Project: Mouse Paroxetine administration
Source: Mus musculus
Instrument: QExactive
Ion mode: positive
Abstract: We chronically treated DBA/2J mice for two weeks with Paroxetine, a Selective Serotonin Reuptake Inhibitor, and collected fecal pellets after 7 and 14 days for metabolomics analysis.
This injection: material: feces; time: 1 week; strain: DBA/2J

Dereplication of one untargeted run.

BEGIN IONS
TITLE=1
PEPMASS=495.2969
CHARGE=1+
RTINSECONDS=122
495.2968 100 C28H39N4O4+ precursor
478.2705 8 C28H36N3O4+ (NH3 lost)
466.2703 21 C27H36N3O4+ (CH3N lost)
452.2550 9 C26H34N3O4+ (C2H5N lost)
271.0961 8 C16H15O4+
225.0910 11 C15H13O2+
155.1180 21 C8H15N2O+
129.1386 9 C7H17N2+
112.1121 30 C7H14N+
100.0757 25 C5H10NO+
98.0965 10 C6H12N+
86.0966 9 C5H12N+
84.0810 19 C5H10N+
70.0655 9 C4H8N+
END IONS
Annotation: C28H39N4O4+; most likely C28H38N4O4 as [M+H]+. No structure assigned. Class: Macrolactams. Estimated probability 0.95.
Ranked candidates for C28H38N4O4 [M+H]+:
  O=C1CC2NCCCNCCCCN(CCCN1)C(=O)CCc1ccc(O)c(c1)Oc1ccc2cc1 (in silico): 0.17
  O=C1CC2NCCCNCCCCN(CCCN1)C(=O)C(Cc1ccc(O)cc1)c1cc2ccc1O (in silico): 0.03
  none of these: 0.80

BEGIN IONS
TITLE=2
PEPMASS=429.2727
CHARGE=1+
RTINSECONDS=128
230.1581 12
229.1548 100 C11H21N2O3+
215.1393 22 C10H19N2O3+
201.1234 14 C9H17N2O3+
187.1441 10 C9H19N2O2+
186.0872 8 C7H12N3O3+
173.1286 27 C8H17N2O2+
120.0808 6
116.0706 16 C5H10NO2+
101.0710 6 C4H9N2O+
86.0965 53 C5H12N+
84.0809 10 C5H10N+
72.0811 21 C4H10N+
70.0655 93 C4H8N+
END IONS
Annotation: C20H37N4O6+; most likely C20H36N4O6 as [M+H]+. No structure assigned. Estimated probability 0.98.
Ranked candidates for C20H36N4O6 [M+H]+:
  CCC(C)C(NC(=O)C1CCCN1C(=O)C(NC(=O)C(N)C(C)O)C(C)C)C(=O)O (in silico): 0.09
  CC(C)CC(NC(=O)C1CCCN1C(=O)C(NC(=O)C(N)C(C)O)C(C)C)C(=O)O (in silico): 0.03
  none of these: 0.88

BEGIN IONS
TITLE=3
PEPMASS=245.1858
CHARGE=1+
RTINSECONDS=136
245.1860 9 C12H25N2O3+ precursor
200.0741 5
185.1648 5 C10H21N2O+ (C2H4O2 lost)
152.0707 80
147.1212 6
146.1176 72 C7H16NO2+ (C5H9NO lost)
132.1019 4 C6H14NO2+ (C6H11NO lost)
124.0756 4 C7H10NO+ (C5H15NO2 lost)
86.0966 51 C5H12N+ (C7H13NO3 lost)
73.0844 5
72.0811 100 C4H10N+ (C8H15NO3 lost)
55.0548 5 C4H7+ (C8H18N2O3 lost)
END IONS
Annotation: C12H25N2O3+; most likely C12H24N2O3 as [M+H]+. No structure assigned. Class: Carboxylic acids and derivatives. Estimated probability 0.96.

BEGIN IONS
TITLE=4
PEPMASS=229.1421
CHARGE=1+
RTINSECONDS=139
212.1277 11
211.1330 12 C12H19O3+ (H2O lost)
193.1224 12 C12H17O2+ (2 H2O lost)
173.1173 5 C9H17O3+ (C3H4O lost)
156.0651 6
155.0704 9 C8H11O3+ (C4H10O lost)
151.1119 29 C10H15O+ (C2H6O3 lost)
147.1169 8 C11H15+ (CH6O4 lost)
133.1012 38 C10H13+ (C2H8O4 lost)
109.1012 22 C8H13+ (C4H8O4 lost)
99.0805 100 C6H11O+ (C6H10O3 lost)
93.0700 5 C7H9+ (C5H12O4 lost)
81.0701 18 C6H9+ (C6H12O4 lost)
70.0655 8
END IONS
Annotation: C12H21O4+; most likely C12H20O4 as [M+H]+. No structure assigned. Estimated probability 0.97.

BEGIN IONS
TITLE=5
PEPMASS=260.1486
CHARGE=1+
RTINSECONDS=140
243.1226 23 C12H19O5+ (NH3 lost)
226.1157 8
225.1124 55 C12H17O4+ (H2O + NH3 lost)
207.1018 29 C12H15O3+ (2 H2O + NH3 lost)
189.0910 16 C12H13O2+ (H9NO3 lost)
180.1100 13
179.1067 100 C11H15O2+ (CH7NO3 lost)
165.0911 55 C10H13O2+ (C2H9NO3 lost)
161.0962 22 C11H13O+ (CH9NO4 lost)
137.0961 9 C9H13O+ (C3H9NO4 lost)
133.1010 8 C10H13+ (C2H9NO5 lost)
119.0856 36 C9H11+ (C3H11NO5 lost)
86.0965 13
84.0810 8
END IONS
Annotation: Composition C12H22NO5+; not identified further. Estimated probability 1.00.

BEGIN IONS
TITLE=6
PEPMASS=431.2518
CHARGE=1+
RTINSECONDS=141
201.1234 13 C9H17N2O3+
200.1392 8 C9H18N3O2+
188.0709 7 C11H10NO2+
187.0716 7 C7H11N2O4+
159.0918 8 C10H11N2+
157.1337 14 C8H17N2O+
143.1180 10 C7H15N2O+
132.1019 11 C6H14NO2+
129.1021 8 C6H13N2O+
87.0997 7
86.0965 100 C5H12N+
84.0809 9 C5H10N+
72.0810 15 C4H10N+
70.0655 16 C4H8N+
END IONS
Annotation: C19H35N4O7+; most likely C19H34N4O7 as [M+H]+. No structure assigned. Estimated probability 0.93.

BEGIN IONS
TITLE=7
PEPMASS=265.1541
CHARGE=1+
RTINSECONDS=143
265.1548 4 C14H21N2O3+ precursor
166.0865 16 C9H12NO2+ (C5H9NO lost)
144.0810 9 C10H10N+ (C4H11NO3 lost)
120.0808 12
118.0863 27 C5H12NO2+ (C9H9NO lost)
107.0492 17 C7H7O+ (C7H14N2O2 lost)
100.0758 70 C5H10NO+ (C9H11NO2 lost)
86.0966 5 C5H12N+ (C9H9NO3 lost)
73.0844 4
72.0811 100 C4H10N+ (C10H11NO3 lost)
55.0548 5 C4H7+
END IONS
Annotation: C14H21N2O3+; most likely C14H20N2O3 as [M+H]+. No structure assigned. Class: Carboxylic acids and derivatives. Estimated probability 0.98.
Ranked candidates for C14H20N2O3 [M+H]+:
  Valylphenylalanine, CC(C)C(N)C(=O)NC(Cc1ccccc1)C(=O)O: 0.39
  none of these: 0.61

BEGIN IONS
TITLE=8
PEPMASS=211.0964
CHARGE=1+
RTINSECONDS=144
194.0894 12
193.0860 100 C11H13O3+ (H2O lost)
175.1480 5
175.0754 6 C11H11O2+ (2 H2O lost)
166.0953 5
165.0911 44 C10H13O2+ (CH2O2 lost)
150.0632 11
149.0598 91 C9H9O2+ (C2H6O2 lost)
133.1011 10 C10H13+ (CH2O4 lost)
123.0440 42 C7H7O2+ (C4H8O2 lost)
105.0335 14 C7H5O+ (C4H10O3 lost)
END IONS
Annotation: C11H15O4+; most likely C11H14O4 as [M+H]+. No structure assigned. Estimated probability 0.97.
Ranked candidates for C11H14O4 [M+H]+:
  O=C(O)CCCCc1cc(O)cc(O)c1: 0.42
  5-34DiHydroxyPhenylValeric acid, O=C(O)CCCCc1ccc(O)c(O)c1: 0.08
  none of these: 0.50

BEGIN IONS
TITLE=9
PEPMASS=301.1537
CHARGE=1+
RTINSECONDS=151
301.1538 35 C17H21N2O3+ precursor
189.0655 12 C10H9N2O2+ (C7H12O lost)
170.0602 35 C11H8NO+ (C6H13NO2 lost)
161.0959 12 C11H13O+ (C6H8N2O2 lost)
144.0808 100 C10H10N+ (C7H11NO3 lost)
130.0861 16 C6H12NO2+ (C11H9NO lost)
130.0652 42 C9H8N+ (C8H13NO3 lost)
116.0706 22 C5H10NO2+ (C12H11NO lost)
89.0598 24
86.0965 56 C5H12N+
84.0809 29 C5H10N+
74.0239 18 C2H4NO2+
72.0811 14 C4H10N+
70.0655 21 C4H8N+
END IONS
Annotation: Composition C17H21N2O3+; not identified further. Estimated probability 0.99.

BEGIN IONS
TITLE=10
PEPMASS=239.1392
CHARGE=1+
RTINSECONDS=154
239.1396 15 C12H19N2O3+ precursor
197.1285 29 C10H17N2O2+ (C2H2O lost)
135.0999 10
134.0964 100 C9H12N+ (C3H7NO3 lost)
130.0863 5 C6H12NO2+ (C6H7NO lost)
89.0598 6
84.0809 5 C5H10N+ (C7H9NO3 lost)
END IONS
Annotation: C12H19N2O3+; most likely C12H18N2O3 as [M+H]+. No structure assigned. Class: Carboxylic acids and derivatives. Estimated probability 0.99.
Ranked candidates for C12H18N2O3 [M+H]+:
  CC(=O)NC(CCCCn1cccc1)C(=O)O (in silico): 0.13
  CC(=O)c1cccn1CCCCC(N)C(=O)O (in silico): 0.06
  none of these: 0.81

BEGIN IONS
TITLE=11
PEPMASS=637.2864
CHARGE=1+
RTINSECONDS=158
453.2232 15
452.2180 38 C25H30N3O5+ (C8H11NO4 lost)
337.1175 16 C19H17N2O4+
313.1538 17 C18H21N2O3+
311.1385 42 C18H19N2O3+
207.1129 24 C11H15N2O2+
166.0863 41 C9H12NO2+
164.0705 25 C9H10NO2+
140.0706 21 C7H10NO2+
136.0757 30 C8H10NO+
120.0808 61
86.0965 100 C5H12N+
72.0810 18 C4H10N+
70.0655 62 C4H8N+
END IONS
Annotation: C33H41N4O9+; most likely C33H40N4O9 as [M+H]+. No structure assigned. Class: Tetrapyrroles and derivatives. Estimated probability 0.91.

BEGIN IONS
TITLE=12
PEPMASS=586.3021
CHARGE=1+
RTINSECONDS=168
286.1747 14
229.1546 56 C11H21N2O3+
228.1346 29 C10H18N3O3+
201.1239 15 C9H17N2O3+
200.1400 40 C9H18N3O2+
159.0914 19 C10H11N2+
155.0814 20 C7H11N2O2+
130.0654 20 C9H8N+
127.0868 15 C6H11N2O+
120.0809 19
86.0966 100 C5H12N+
84.0810 16 C5H10N+
72.0811 27 C4H10N+
70.0655 87 C4H8N+
END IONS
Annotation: C28H40N7O7+; most likely C28H39N7O7 as [M+H]+. No structure assigned. Class: Polypeptides. Estimated probability 0.97.

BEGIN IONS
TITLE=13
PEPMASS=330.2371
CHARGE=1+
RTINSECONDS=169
199.1083 8 C9H15N2O3+ (C7H17NO lost)
185.1287 18 C9H17N2O2+ (C7H15NO2 lost)
172.1334 28 C9H18NO2+ (C7H14N2O2 lost)
157.1338 52 C8H17N2O+ (C8H15NO3 lost)
149.0597 9 C9H9O2+ (C7H23N3O2 lost)
146.1176 51 C7H16NO2+ (C9H16N2O2 lost)
123.0441 44 C7H7O2+
120.0809 8
116.0708 7 C5H10NO2+
107.0493 7 C7H7O+
86.0966 100 C5H12N+
84.0810 13 C5H10N+
72.0811 10 C4H10N+
70.0655 23 C4H8N+
END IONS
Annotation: C16H32N3O4+; most likely C16H31N3O4 as [M+H]+. No structure assigned. Class: Polypeptides. Estimated probability 0.96.

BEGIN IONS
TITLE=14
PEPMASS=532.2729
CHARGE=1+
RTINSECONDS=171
318.1812 19 C17H24N3O3+
301.1544 28 C17H21N2O3+
187.0869 10 C11H11N2O+
160.0952 12
159.0918 100 C10H11N2+
156.0771 8 C6H10N3O2+
132.0808 11 C9H10N+
130.0653 10 C9H8N+
120.0808 9
110.0715 11 C5H8N3+
86.0965 44 C5H12N+
84.0809 8 C5H10N+
72.0811 33 C4H10N+
70.0655 24 C4H8N+
END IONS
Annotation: C26H38N5O7+; most likely C26H37N5O7 as [M+H]+. No structure assigned. Estimated probability 0.90.
Ranked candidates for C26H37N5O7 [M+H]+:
  CCC(C)C(NC(=O)C(Cc1c[nH]c2ccccc12)NC(=O)C(CC(=O)O)NC(=O)C(N)C(C)C)C(=O)O (in silico): 0.08
  CC(C)CC(NC(=O)C(Cc1c[nH]c2ccccc12)NC(=O)C(CC(=O)O)NC(=O)C(N)C(C)C)C(=O)O (in silico): 0.04
  none of these: 0.88

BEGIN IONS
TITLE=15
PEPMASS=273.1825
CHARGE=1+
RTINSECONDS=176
255.1711 14 C13H23N2O3+ (H2O lost)
238.1629 6
237.1602 34 C13H21N2O2+ (2 H2O lost)
194.1543 5 C12H20NO+ (CH5NO3 lost)
168.1385 17 C10H18NO+ (C3H7NO3 lost)
142.0864 26 C7H12NO2+ (C6H13NO2 lost)
133.1061 5
132.1020 71 C6H14NO2+ (C7H11NO2 lost)
115.0949 7
114.0914 100 C6H12NO+ (C7H13NO3 lost)
87.0997 5
86.0966 86 C5H12N+ (C8H13NO4 lost)
84.0809 4 C5H10N+ (C8H15NO4 lost)
72.0811 49 C4H10N+
END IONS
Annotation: Composition C13H25N2O4+; not identified further. Estimated probability 1.00.

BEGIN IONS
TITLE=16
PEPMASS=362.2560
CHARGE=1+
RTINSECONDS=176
309.2061 57 C18H29O4+ (2 H2O + NH3 lost)
291.1952 100 C18H27O3+ (H9NO3 lost)
273.1836 56 C18H25O2+ (H11NO4 lost)
137.0960 59 C9H13O+
121.1012 37 C9H13+
109.1013 37 C8H13+
107.0855 48 C8H11+
97.0649 45 C6H9O+
95.0856 52 C7H11+
93.0699 37 C7H9+
87.0442 41 C4H7O2+
86.0966 43
81.0701 66 C6H9+
69.0702 44 C5H9+
END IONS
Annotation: Composition C18H36NO6+; not identified further. Estimated probability 1.00.

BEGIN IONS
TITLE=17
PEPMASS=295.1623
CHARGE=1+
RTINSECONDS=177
295.1618 100 C13H24N2NaO4+ precursor
277.1799 6
277.1451 10
273.0438 8
258.2210 10
182.0789 48 C7H13NNaO3+ (C6H11NO lost)
154.0846 8 C6H13NNaO2+ (C7H11NO2 lost)
107.0861 6 C8H11+ (C5H13N2NaO4 lost)
95.0857 7 C7H11+
86.0966 14 C5H12N+
84.0809 12 C5H10N+
81.0702 8 C6H9+
72.0812 6 C4H10N+
69.0704 6 C5H9+
END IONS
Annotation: C13H24N2NaO4+; most likely C13H24N2O4 as [M+Na]+. No structure assigned. Class: Carboxylic acids and derivatives. Estimated probability 0.97.

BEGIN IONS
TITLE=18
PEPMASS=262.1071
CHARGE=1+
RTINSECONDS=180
227.1279 11
217.1055 16
216.1022 100 C13H14NO2+ (CH2O2 lost)
198.0912 4 C13H12NO+ (CH2O2 + H2O lost)
191.1066 6 C12H15O2+ (C2HNO2 lost)
181.1224 4
174.0912 4 C11H12NO+ (C3H4O3 lost)
156.0809 5 C11H10N+ (C3H6O4 lost)
91.0543 10 C7H7+ (C7H9NO4 lost)
END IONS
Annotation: C14H16NO4+; most likely C14H15NO4 as [M+H]+. No structure assigned. Estimated probability 0.97.

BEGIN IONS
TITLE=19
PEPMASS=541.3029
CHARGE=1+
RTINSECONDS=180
296.1673 6
295.1649 34 C15H23N2O4+
247.1441 21 C14H19N2O2+
229.1548 66 C11H21N2O3+
219.1493 34 C13H19N2O+
201.1232 10 C9H17N2O3+
173.1286 13 C8H17N2O2+
137.0792 7
136.0757 100 C8H10NO+
120.0808 67
86.0966 48 C5H12N+
84.0809 7 C5H10N+
72.0811 37 C4H10N+
70.0655 54 C4H8N+
END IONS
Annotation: C29H41N4O6+; most likely C29H40N4O6 as [M+H]+. No structure assigned. Estimated probability 0.92.
Ranked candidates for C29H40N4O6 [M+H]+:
  CCC(C)C(NC(=O)C(Cc1ccc(O)cc1)NC(=O)C(Cc1ccccc1)NC(=O)C(N)C(C)C)C(=O)O (in silico): 0.12
  none of these: 0.88

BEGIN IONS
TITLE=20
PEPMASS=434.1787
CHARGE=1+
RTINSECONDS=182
321.1119 16 C20H17O4+ (C2H11NO4 lost)
275.0912 13 C15H15O5+ (C7H13NO3 lost)
257.0811 6 C15H13O4+ (C7H15NO4 lost)
227.0705 12 C14H11O3+
215.0701 11 C13H11O3+
203.0701 14 C12H11O3+
185.0592 8 C12H9O2+
120.0810 10
116.0707 7
107.0492 100 C7H7O+
86.0967 20
84.0810 8
72.0812 7
70.0655 16
END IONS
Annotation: Composition C22H28NO8+; not identified further. Estimated probability 0.98.

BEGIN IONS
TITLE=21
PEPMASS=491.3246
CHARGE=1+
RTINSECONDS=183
279.1703 15 C15H23N2O3+
261.1599 9 C15H21N2O2+
233.1652 15 C14H21N2O+
231.1712 8 C11H23N2O3+
213.1600 23 C11H21N2O2+
199.1802 6 C11H23N2O+
185.1649 24 C10H21N2O+
120.0809 34
116.0707 8 C5H10NO2+
87.0996 7
86.0966 100 C5H12N+
84.0809 7 C5H10N+
72.0811 26 C4H10N+
70.0655 29 C4H8N+
END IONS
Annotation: C26H43N4O5+; most likely C26H42N4O5 as [M+H]+. No structure assigned. Estimated probability 0.98.

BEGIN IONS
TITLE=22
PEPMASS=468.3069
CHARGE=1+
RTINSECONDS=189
468.3070 77 C24H42N3O6+ precursor
422.3030 7 C23H40N3O4+ (CH2O2 lost)
157.0811 5
156.0770 100 C6H10N3O2+
140.0686 4
110.0714 70 C5H8N3+
109.1013 6 C8H13+
86.0965 14 C5H12N+
84.0809 9 C5H10N+
72.0811 4 C4H10N+
70.0655 12 C4H8N+
END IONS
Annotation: C24H42N3O6+; most likely C24H41N3O6 as [M+H]+. No structure assigned. Class: Carboxylic acids and derivatives. Estimated probability 0.92.

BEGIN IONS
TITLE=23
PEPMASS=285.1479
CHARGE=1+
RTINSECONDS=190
267.1378 9 C18H19O2+ (H2O lost)
173.0962 5 C12H13O+ (C6H8O2 lost)
159.0807 18 C11H11O+ (C7H10O2 lost)
147.0805 19 C10H11O+ (C8H10O2 lost)
135.0805 5 C9H11O+ (C9H10O2 lost)
133.0649 32 C9H9O+ (C9H12O2 lost)
121.0649 11 C8H9O+ (C10H12O2 lost)
108.0526 6
107.0492 100 C7H7O+ (C11H14O2 lost)
END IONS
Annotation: Neutral formula C18H22O4 ([M+H-H2O]+); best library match Enterodiol, SMILES OCC(Cc1cccc(O)c1)C(CO)Cc1cccc(O)c1.

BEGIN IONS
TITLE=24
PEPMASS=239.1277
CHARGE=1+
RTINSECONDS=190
222.1218 5
221.1176 23 C13H17O3+ (H2O lost)
204.1103 15
203.1068 100 C13H15O2+ (2 H2O lost)
195.1228 9
175.0755 5 C11H11O2+ (C2H8O2 lost)
163.0755 10 C10H11O2+ (C3H8O2 lost)
161.0599 18 C10H9O2+ (C3H10O2 lost)
149.0597 5 C9H9O2+ (C4H10O2 lost)
133.0860 15 C6H13O3+ (C7H6O lost)
123.0441 46 C7H7O2+ (C6H12O2 lost)
105.0336 9 C7H5O+ (C6H14O3 lost)
89.0598 35 C4H9O2+ (C9H10O2 lost)
73.0288 6 C3H5O2+ (C10H14O2 lost)
END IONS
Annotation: C13H19O4+; most likely C13H18O4 as [M+H]+. No structure assigned. Estimated probability 0.93.

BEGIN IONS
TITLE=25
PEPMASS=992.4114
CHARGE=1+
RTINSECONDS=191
690.4039 8
342.1438 13
314.1498 31 C17H20N3O3+
271.1079 9 C15H15N2O3+
270.1213 7
215.0821 10 C12H11N2O2+
205.0982 12 C11H13N2O2+
188.0705 33 C11H10NO2+
159.0919 29 C10H11N2+
136.0757 86 C8H10NO+
86.0964 7 C5H12N+
84.0807 9 C5H10N+
72.0813 10 C4H10N+
70.0655 100 C4H8N+
END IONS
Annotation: [M+H]+ of C50H57N9O13: Legumenin, CC(C)C1NC(=O)C2NC(=O)C(Cc3ccc(O)cc3)NC(=O)C3CCCN3C(=O)C3CC(Oc4ccc(cc4)CC(NC1=O)C(=O)NC(C(C)O)C(=O)NC(C(=O)O)Cc1cn2c2ccccc12)C(=O)N3, or an isomer much like it. Estimated probability 0.90.
Ranked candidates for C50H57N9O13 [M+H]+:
  Legumenin, CC(C)C1NC(=O)C2NC(=O)C(Cc3ccc(O)cc3)NC(=O)C3CCCN3C(=O)C3CC(Oc4ccc(cc4)CC(NC1=O)C(=O)NC(C(C)O)C(=O)NC(C(=O)O)Cc1cn2c2ccccc12)C(=O)N3: 0.39
  none of these: 0.61

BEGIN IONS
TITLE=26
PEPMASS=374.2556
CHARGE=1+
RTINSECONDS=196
374.2532 100 C19H36NO6+ precursor
231.1591 48 C12H23O4+ (C7H13NO2 lost)
167.1437 20 C11H19O+
149.1326 29 C11H17+
123.1168 22 C9H15+
121.1011 25 C9H13+
109.1012 34 C8H13+
107.0854 32 C8H11+
95.0854 32 C7H11+
86.0965 46 C5H12N+
85.0286 91 C4H5O2+
81.0701 46 C6H9+
62.0605 24 C2H8NO+
60.0813 24 C3H10N+
END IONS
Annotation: Fragments are those of a acylcarnitine. Mass fits CAR 12:1;O2, C19H35NO6, as [M+H]+.

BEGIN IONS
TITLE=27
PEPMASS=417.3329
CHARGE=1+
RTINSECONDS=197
417.3318 100 C22H45N2O5+ precursor
399.3209 12 C22H43N2O4+ (H2O lost)
381.3114 11 C22H41N2O3+ (2 H2O lost)
319.2246 31 C15H31N2O5+ (C7H14 lost)
317.2082 19 C15H29N2O5+ (C7H16 lost)
301.2151 11
167.0705 14 C9H11O3+
120.0808 17
95.0856 14 C7H11+
86.0966 34 C5H12N+
84.0809 13 C5H10N+
81.0701 12 C6H9+
72.0811 45 C4H10N+
70.0655 25 C4H8N+
END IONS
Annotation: Composition C22H45N2O5+; not identified further. Estimated probability 0.99.

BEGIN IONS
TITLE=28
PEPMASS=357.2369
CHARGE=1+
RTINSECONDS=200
357.2387 25 C18H33N2O5+ precursor
339.2281 5
321.2162 9
294.2016 5
293.2221 9
275.2113 4
147.1129 15 C6H15N2O2+
130.0864 38 C6H12NO2+
129.1023 15 C6H13N2O+
85.0843 5
84.0810 100 C5H10N+
END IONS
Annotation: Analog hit: FA 11:1 amide of lysine | [M+H]+ | delta +43.9898 | +CO2. That gives C18H32N2O5 ([M+H]+). Suggests a carboxyl group added. The scaffold is a hypothesis.

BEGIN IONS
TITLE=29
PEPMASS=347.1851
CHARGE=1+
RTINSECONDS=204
347.1845 13 C20H27O5+ precursor
331.1902 16
330.1770 16
329.1746 64 C20H25O4+ (H2O lost)
285.1838 10 C19H25O2+ (CH2O3 lost)
283.1694 12 C19H23O2+ (CH2O2 + H2O lost)
275.1998 13 C18H27O2+ (C2O3 lost)
267.1744 46 C19H23O+ (CH4O4 lost)
227.1073 11 C15H15O2+ (C5H12O3 lost)
211.1117 9 C15H15O+ (C5H12O4 lost)
202.0944 13
201.0910 100 C13H13O2+ (C7H14O3 lost)
161.0596 11 C10H9O2+ (C10H18O3 lost)
159.0809 9 C11H11O+ (C9H16O4 lost)
END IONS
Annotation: Composition C20H27O5+; not identified further. Estimated probability 1.00.

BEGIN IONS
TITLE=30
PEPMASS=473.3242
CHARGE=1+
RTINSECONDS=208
203.1426 57
175.1482 57 C13H19+
173.1324 97 C13H17+
161.1325 100 C12H17+
159.1171 95 C12H15+
145.1009 80 C11H13+
133.1010 66 C10H13+
119.0856 59 C9H11+
109.1010 61 C8H13+
107.0853 83 C8H11+
105.0698 72 C8H9+
95.0857 73 C7H11+
86.0968 69
70.0654 59 C4H8N+
END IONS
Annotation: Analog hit: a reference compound | C=C1C(OC2OCC(O)C(O)C2O)CC2C(C)(C)C(O)CCC2(C)C1CCC(C)=CCO | [M+NH4]+ | delta +0.9952 | +N -CH. So [M+NH4]+ of C24H41NO7. Treat the relationship as a lead only.
